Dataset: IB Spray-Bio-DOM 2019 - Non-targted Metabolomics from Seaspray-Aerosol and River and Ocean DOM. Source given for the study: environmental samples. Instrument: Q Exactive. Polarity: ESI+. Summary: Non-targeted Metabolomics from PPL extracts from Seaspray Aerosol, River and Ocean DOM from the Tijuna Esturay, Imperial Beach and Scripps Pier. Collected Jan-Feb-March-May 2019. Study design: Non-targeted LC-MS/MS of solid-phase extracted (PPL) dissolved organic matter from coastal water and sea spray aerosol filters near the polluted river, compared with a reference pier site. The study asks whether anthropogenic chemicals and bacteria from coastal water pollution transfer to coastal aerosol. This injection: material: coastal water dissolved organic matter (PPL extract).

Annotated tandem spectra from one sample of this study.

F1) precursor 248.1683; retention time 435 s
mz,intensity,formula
231.142,100,C12H23O2S+ (loss of NH3)
153.128,79,C10H17O+ (loss of C2H9NOS)
135.117,64,C10H15+
171.138,20,C10H19O2+ (loss of C2H7NS)
174.091,18,
97.065,15,C6H9O+
107.086,13,C8H11+
95.086,11,C7H11+
216.102,11,
93.070,11,C7H9+
81.070,9,C6H9+
248.167,8,precursor
111.117,7,C8H15+
109.101,7,C8H13+
143.089,6,C8H15S+
83.086,6,C6H11+
111.081,6,C7H11O+
79.055,3,
188.107,3,
147.044,2,
115.076,2,
83.049,2,
Call: Ion formula C12H26NO2S+; adduct and structure open.

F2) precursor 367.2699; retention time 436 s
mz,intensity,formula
89.060,100,C4H9O2+
145.123,16,C8H17O2+
133.086,16,
117.091,15,C6H13O2+
101.096,13,C6H13O+
87.044,10,C4H7O2+
177.113,10,C8H17O4+
107.086,9,C8H11+
81.070,7,C6H9+
93.070,7,C7H9+
101.060,6,C5H9O2+
119.086,6,C9H11+
117.055,6,C5H9O3+
95.086,6,C7H11+
113.060,6,C6H9O2+
85.065,6,C5H9O+
121.102,6,C9H13+
367.270,6,precursor
331.191,6,
103.076,5,C5H11O2+
149.097,5,C10H13O+
167.107,5,C10H15O2+
289.145,5,
123.081,5,C8H11O+
145.102,5,C11H13+
229.124,5,
105.070,5,C8H9+
133.101,5,
115.076,5,C6H11O2+
109.065,5,C7H9O+
83.086,5,C6H11+
271.170,5,
95.049,5,C6H7O+
131.107,5,C7H15O2+
135.081,4,C9H11O+
97.065,4,C6H9O+
Call: C18H39O7+; most likely C18H38O7 as [M+H]+. No structure assigned.

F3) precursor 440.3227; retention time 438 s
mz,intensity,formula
115.076,100,C6H11O2+
97.065,20,C6H9O+
117.091,17,C6H13O2+
117.055,7,C5H9O3+
175.133,7,C9H19O3+
173.118,5,C9H17O3+
87.081,2,
233.175,2,
101.096,2,
191.128,2,
99.081,2,
Call: C21H46NO8+; most likely C21H42O8 as [M+NH4]+. No structure assigned.
Possible structures for C21H42O8 [M+NH4]+ (probability): CC(O)COC(C)COC(C)COC(C)COC(C)COC(C)COCC1CO1 (in silico) (0.13) | other (0.87)

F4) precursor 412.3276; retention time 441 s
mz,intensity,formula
145.086,100,C7H13O3+
89.060,75,C4H9O2+
87.044,45,C4H7O2+
133.086,39,
117.055,34,C5H9O3+
177.113,34,C8H17O4+
367.270,25,C18H39O7+ (loss of C2H7N)
117.091,23,C6H13O2+
115.112,22,C7H15O+
131.071,21,C6H11O3+
159.138,19,C9H19O2+
412.329,17,precursor
103.076,17,C5H11O2+
101.060,17,C5H9O2+
253.165,15,C11H25O6+
103.039,14,C4H7O3+
235.154,11,
175.133,11,C9H19O3+
115.076,10,C6H11O2+
83.086,10,C6H11+
129.091,9,C7H13O2+
145.050,8,C6H9O4+
95.086,7,C7H11+
147.102,7,C7H15O3+
81.070,7,C6H9+
239.149,6,C10H23O6+
97.102,6,C7H13+
377.291,6,C20H41O6+ (loss of H2O + NH3)
143.107,6,C8H15O2+
107.086,6,C8H11+
377.197,6,
99.044,5,C5H7O2+
101.096,5,C6H13O+
123.081,5,C8H11O+
109.065,5,C7H9O+
85.065,5,C5H9O+
Call: C20H46NO7+; most likely C20H42O7 as [M+NH4]+. No structure assigned.

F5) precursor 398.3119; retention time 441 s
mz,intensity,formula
117.091,100,C6H13O2+
175.133,36,C9H19O3+
381.286,14,C19H41O7+ (loss of NH3)
131.071,13,C6H11O3+
233.175,12,
115.076,9,C6H11O2+
145.086,7,C7H13O3+
131.107,5,C7H15O2+
99.081,5,C6H11O+
101.096,4,C6H13O+
117.055,4,C5H9O3+
99.044,4,C5H7O2+
363.181,4,
89.060,3,
207.159,3,
93.070,3,
101.060,3,
317.175,3,
97.065,3,
87.044,3,
228.160,3,
95.086,2,
265.201,2,
81.070,2,
345.170,2,
103.076,2,
145.100,2,
107.086,2,
123.081,2,
133.101,2,
113.060,2,
159.117,2,
Call: C19H44NO7+; most likely C19H40O7 as [M+NH4]+. No structure assigned.
Possible structures for C19H40O7 [M+NH4]+ (probability): COCC(C)OCC(C)OCC(C)OCC(C)OCC(C)OCC(C)O (0.07) | COCCCOCCCOCCCOCCCOCCCOCCCO (0.07) | COC(C)COC(C)COC(C)COC(C)COC(C)COC(C)CO (0.04) | other (0.82)

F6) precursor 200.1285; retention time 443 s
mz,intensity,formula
98.024,100,C4H4NO2+
182.118,24,C10H16NO2+ (loss of H2O)
85.101,23,C6H13+
200.128,10,precursor
99.008,10,C4H3O3+
116.034,7,C4H6NO3+ (loss of C6H12)
102.128,4,
Call: Ion formula C10H18NO3+; adduct and structure open.

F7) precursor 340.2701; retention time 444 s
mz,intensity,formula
115.112,100,C7H15O+
173.154,65,C10H21O2+
133.086,64,
89.060,61,C4H9O2+
323.243,40,C16H35O6+ (loss of NH3)
117.055,39,C5H9O3+
151.097,25,C6H15O4+
191.128,23,
103.076,19,C5H11O2+
209.139,17,C9H21O5+
117.091,15,C6H13O2+
101.096,10,C6H13O+
305.176,7,
97.101,6,C7H13+
305.139,5,
145.123,4,C8H17O2+
87.044,4,C4H7O2+
159.138,4,C9H19O2+
249.171,4,
259.169,4,
245.118,4,
81.070,4,
287.165,3,
131.070,3,
322.145,3,
95.086,3,
101.060,3,
323.149,3,
277.144,3,
161.081,3,
107.086,3,
93.070,3,
323.184,3,
121.065,3,
308.187,3,
322.171,3,
Call: C16H38NO6+; most likely C16H34O6 as [M+NH4]+. No structure assigned.

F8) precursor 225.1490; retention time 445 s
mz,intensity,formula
109.065,100,C7H9O+
193.122,77,C12H17O2+ (loss of CH4O)
83.049,64,C5H7O+
141.091,58,C8H13O2+ (loss of C5H8O)
165.128,52,C11H17O+ (loss of C2H4O2)
97.065,44,C6H9O+
81.070,44,C6H9+
225.149,40,precursor
207.138,35,C13H19O2+ (loss of H2O)
99.081,31,C6H11O+
151.112,26,C10H15O+ (loss of C3H6O2)
147.117,24,C11H15+ (loss of C2H6O3)
133.101,19,
123.081,18,C8H11O+
175.112,17,C12H15O+ (loss of CH6O2)
107.086,15,C8H11+
169.086,15,C9H13O3+ (loss of C4H8)
111.081,13,C7H11O+
121.101,12,C9H13+
105.070,9,C8H9+
155.070,9,C8H11O3+ (loss of C5H10)
137.060,9,C8H9O2+ (loss of C5H12O)
119.086,9,C9H11+
95.086,8,C7H11+
179.143,8,C12H19O+ (loss of CH2O2)
151.076,7,C9H11O2+ (loss of C4H10O)
165.091,7,C10H13O2+ (loss of C3H8O)
95.049,6,C6H7O+
109.101,6,C8H13+
93.070,6,C7H9+
123.117,6,C9H15+
149.096,5,C10H13O+ (loss of C3H8O2)
135.081,5,C9H11O+ (loss of C4H10O2)
161.133,5,C12H17+ (loss of CH2O2 + H2O)
79.054,5,C6H7+
83.086,5,C6H11+
Call: C13H21O3+; most likely C13H20O3 as [M+H]+. No structure assigned.

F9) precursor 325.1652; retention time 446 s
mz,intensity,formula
99.044,100,C5H7O2+
233.118,96,C14H17O3+ (loss of C3H8O3)
137.060,91,C8H9O2+
205.123,74,C13H17O2+
229.123,57,C15H17O2+ (loss of C2H8O4)
247.133,57,C15H19O3+ (loss of C2H6O3)
145.102,54,C11H13+
275.129,54,C16H19O4+ (loss of CH6O2)
81.070,54,C6H9+
95.086,51,C7H11+
159.117,50,C12H15+
187.112,49,C13H15O+
107.086,47,C8H11+
215.107,47,C14H15O2+
93.070,46,C7H9+
109.065,44,C7H9O+
167.071,44,C9H11O3+
119.086,42,C9H11+
117.055,40,C5H9O3+
177.091,40,C11H13O2+
121.101,40,C9H13+
251.127,38,C14H19O4+ (loss of C3H6O2)
105.070,38,C8H9+
257.118,38,C16H17O3+ (loss of CH8O3)
133.101,38,
131.086,38,C10H11+
201.128,38,C14H17O+
219.139,37,C14H19O2+
109.101,36,C8H13+
123.081,36,C8H11O+
173.133,35,C13H17+
173.096,35,C12H13O+
127.076,35,C7H11O2+
293.140,33,
139.076,33,C8H11O2+
147.117,32,C11H15+
Call: C17H25O6+; most likely C17H24O6 as [M+H]+. No structure assigned.

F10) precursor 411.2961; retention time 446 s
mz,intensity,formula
89.060,100,C4H9O2+
133.086,76,
103.076,44,C5H11O2+
159.138,25,C9H19O2+
115.112,22,C7H15O+
87.044,13,C4H7O2+
177.113,9,C8H17O4+
117.055,7,C5H9O3+
117.091,7,C6H13O2+
297.190,4,C13H29O7+
101.060,4,C5H9O2+
131.071,4,
107.086,4,
147.102,4,
85.065,4,
93.070,3,
101.096,3,
81.070,3,
95.086,3,
97.101,3,
145.102,3,
121.101,3,
131.107,3,
221.137,3,
109.065,3,
105.070,2,
119.086,2,
115.076,2,
147.082,2,
107.071,2,
135.080,2,
149.096,2,
109.102,2,
99.044,2,
161.097,2,
129.092,2,
Call: C20H43O8+; most likely C20H42O8 as [M+H]+. No structure assigned. Class: Organooxygen compounds.

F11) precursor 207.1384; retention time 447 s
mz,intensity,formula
207.138,100,precursor
147.117,20,C11H15+ (loss of C2H4O2)
133.101,17,
147.081,16,C10H11O+ (loss of C3H8O)
119.086,14,C9H11+ (loss of C4H8O2)
105.070,13,C8H9+
161.133,12,C12H17+ (loss of CH2O2)
189.128,10,C13H17O+ (loss of H2O)
97.065,10,C6H9O+
189.091,9,
137.060,8,C8H9O2+ (loss of C5H10)
161.096,8,C11H13O+ (loss of C2H6O)
91.054,7,C7H7+
151.076,6,C9H11O2+ (loss of C4H8)
149.096,5,C10H13O+ (loss of C3H6O)
107.086,5,C8H11+
123.081,5,C8H11O+ (loss of C5H8O)
93.070,4,C7H9+
165.128,4,C11H17O+ (loss of C2H2O)
133.065,4,C9H9O+ (loss of C4H10O)
175.076,4,
165.091,4,C10H13O2+ (loss of C3H6)
121.101,4,C9H13+ (loss of C4H6O2)
179.143,4,C12H19O+ (loss of CO)
81.070,4,C6H9+
175.112,3,C12H15O+ (loss of CH4O)
95.086,3,C7H11+
109.065,3,C7H9O+ (loss of C6H10O)
179.107,3,C11H15O2+ (loss of C2H4)
137.096,3,C9H13O+ (loss of C4H6O)
95.049,3,C6H7O+
147.044,3,
111.081,3,C7H11O+ (loss of C6H8O)
89.060,3,
131.086,2,C10H11+ (loss of C3H8O2)
171.117,2,C13H15+ (loss of 2 H2O)
Call: Ion formula C13H19O2+; adduct and structure open.

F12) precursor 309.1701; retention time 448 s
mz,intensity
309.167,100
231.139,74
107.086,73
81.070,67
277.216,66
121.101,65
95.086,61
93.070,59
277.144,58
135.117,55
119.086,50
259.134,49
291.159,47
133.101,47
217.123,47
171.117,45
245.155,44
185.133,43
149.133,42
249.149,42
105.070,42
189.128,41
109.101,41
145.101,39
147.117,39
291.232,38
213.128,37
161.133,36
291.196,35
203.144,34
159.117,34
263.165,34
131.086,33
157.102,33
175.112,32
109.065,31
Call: No confident match or formula.

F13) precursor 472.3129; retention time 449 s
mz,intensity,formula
89.060,100,C4H9O2+
133.086,57,
103.076,29,C5H11O2+
177.112,27,C8H17O4+
117.055,25,C5H9O3+
159.138,24,C9H19O2+
115.112,22,C7H15O+
87.044,13,C4H7O2+
283.176,9,C12H27O7+
117.091,9,C6H13O2+
145.123,7,C8H17O2+
147.102,6,C7H15O3+
101.096,6,C6H13O+
341.218,6,C15H33O8+
455.325,5,
131.070,5,C6H11O3+
131.107,4,C7H15O2+
101.060,4,
323.207,3,
129.091,3,
189.149,3,
175.097,3,
221.138,3,
161.081,3,
161.117,2,
87.081,2,
203.165,2,
Call: Ion formula C21H46NO10+; adduct and structure open. This ion alone may not settle the call.

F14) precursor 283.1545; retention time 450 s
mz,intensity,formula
205.123,100,C13H17O2+ (loss of C2H6O3)
191.107,73,C12H15O2+ (loss of C3H8O3)
145.101,72,C11H13+
233.118,67,C14H17O3+ (loss of CH6O2)
251.128,64,C14H19O4+ (loss of CH4O)
159.117,51,C12H15+
173.096,49,C12H13O+
107.086,49,C8H11+
187.112,48,C13H15O+ (loss of C2H8O4)
233.154,47,
95.086,46,C7H11+
131.086,45,C10H11+
163.112,45,C11H15O+
81.070,43,C6H9+
223.133,43,C13H19O3+ (loss of C2H4O2)
121.101,39,C9H13+
177.091,39,C11H13O2+
187.148,38,C14H19+ (loss of CH4O5)
105.070,37,C8H9+
93.070,37,C7H9+
133.101,36,
247.170,36,
219.102,36,C13H15O3+ (loss of C2H8O2)
149.096,36,C10H13O+
177.127,35,C12H17O+
89.060,35,C4H9O2+
109.101,35,C8H13+
119.086,34,C9H11+
135.081,33,C9H11O+
219.138,33,C14H19O2+ (loss of CH2O2 + H2O)
173.133,32,C13H17+
265.144,29,C15H21O4+ (loss of H2O)
147.117,28,C11H15+
237.149,28,C14H21O3+ (loss of CH2O2)
121.065,28,C8H9O+
215.107,26,C14H15O2+ (loss of CH8O3)
Call: C15H23O5+; most likely C15H22O5 as [M+H]+. No structure assigned.
Possible structures for C15H22O5 [M+H]+ (probability): artemisinin, CC1CCC2C(C)C(=O)OC3OC4(C)CCC1C32OO4 (0.17) | CC1CCC2CC(=O)OC3(C)OC4(C)CCC1C23OO4 (0.09) | CC1CCC2C(C)C(=O)OC3OC4CC1C32OC4(C)O (0.04) | other (0.70)

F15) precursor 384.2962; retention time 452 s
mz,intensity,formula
89.060,100,C4H9O2+
115.112,82,C7H15O+
173.154,62,C10H21O2+
133.086,41,
177.112,39,C8H17O4+
195.123,33,C8H19O5+
367.270,27,C18H39O7+ (loss of NH3)
117.091,19,C6H13O2+
253.165,19,C11H25O6+
235.154,11,
117.055,10,C5H9O3+
101.096,8,C6H13O+
147.102,8,C7H15O3+
349.202,7,
331.191,6,
103.076,6,C5H11O2+
289.144,5,
115.076,5,C6H11O2+
87.044,5,C4H7O2+
95.086,5,C7H11+
97.101,5,C7H13+
99.044,5,C5H7O2+
131.070,5,C6H11O3+
107.070,4,C4H11O3+
121.101,4,C9H13+
335.150,4,
107.086,4,C8H11+
349.165,4,
119.086,4,
81.070,4,
175.133,4,
159.138,4,
145.101,4,
303.196,4,
93.070,4,
105.070,4,
Call: C18H42NO7+; most likely C18H38O7 as [M+NH4]+. No structure assigned. Class: Organooxygen compounds.

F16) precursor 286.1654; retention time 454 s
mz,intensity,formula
91.054,100,C7H7+
117.055,26,C5H9O3+
87.044,13,C4H7O2+
183.175,4,C12H23O+
177.076,3,
269.139,3,
Call: Ion formula C14H24NO5+; adduct and structure open.

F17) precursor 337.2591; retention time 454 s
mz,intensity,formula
87.081,100,C5H11O+
145.123,70,C8H17O2+
117.091,27,C6H13O2+
95.086,23,C7H11+
107.086,22,C8H11+
81.070,22,C6H9+
301.181,22,
85.065,22,C5H9O+
145.102,22,C11H13+
273.186,21,
119.086,21,C9H11+
259.134,21,
105.070,19,C8H9+
319.191,19,
93.070,19,C7H9+
121.101,18,C9H13+
133.101,18,
171.117,17,C13H15+
231.138,17,
199.112,17,
109.101,16,C8H13+
161.096,16,C11H13O+
109.065,16,C7H9O+
131.086,16,C10H11+
157.101,16,C12H13+
203.165,15,C11H23O3+
135.081,15,C9H11O+
149.097,15,C10H13O+
147.081,14,C10H11O+
147.117,14,C11H15+
175.112,14,C12H15O+
287.164,14,
159.117,14,C12H15+
273.149,14,
259.170,14,
185.133,14,C14H17+
Call: C17H37O6+; most likely C17H36O6 as [M+H]+. No structure assigned.
Possible structures for C17H36O6 [M+H]+ (probability): CCOCC(C)OCC(C)OCC(C)OCC(C)OCC(C)O (0.34) | CCOC(C)COC(C)COC(C)COC(C)COC(C)CO (0.13) | other (0.53)

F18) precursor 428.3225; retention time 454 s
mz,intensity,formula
159.138,100,C9H19O2+
103.076,86,C5H11O2+
89.060,76,C4H9O2+
133.086,55,
177.113,30,C8H17O4+
115.112,26,C7H15O+
195.123,26,C8H19O5+
411.296,15,C20H43O8+ (loss of NH3)
145.123,12,C8H17O2+
101.060,12,C5H9O2+
297.191,11,C13H29O7+
87.081,10,C5H11O+
87.044,7,C4H7O2+
147.102,6,C7H15O3+
117.055,6,C5H9O3+
115.076,5,C6H11O2+
217.180,5,C12H25O3+
81.070,5,C6H9+
121.101,4,C9H13+
93.070,4,C7H9+
85.065,4,C5H9O+
131.071,4,C6H11O3+
107.086,4,
107.071,4,
235.154,4,
95.086,4,
119.086,4,
123.081,4,
109.101,4,
145.086,3,
99.044,3,
161.096,3,
95.049,3,
393.190,3,
147.081,3,
149.096,3,
Call: C20H46NO8+; most likely C20H42O8 as [M+NH4]+. No structure assigned.
Possible structures for C20H42O8 [M+NH4]+ (probability): CCC(C)COCCOCCOCCOCCOCCOCCOCCOC (0.07) | CCCCCOCCOCCOCCOCCOCCOCCOCCOC (0.06) | other (0.87)
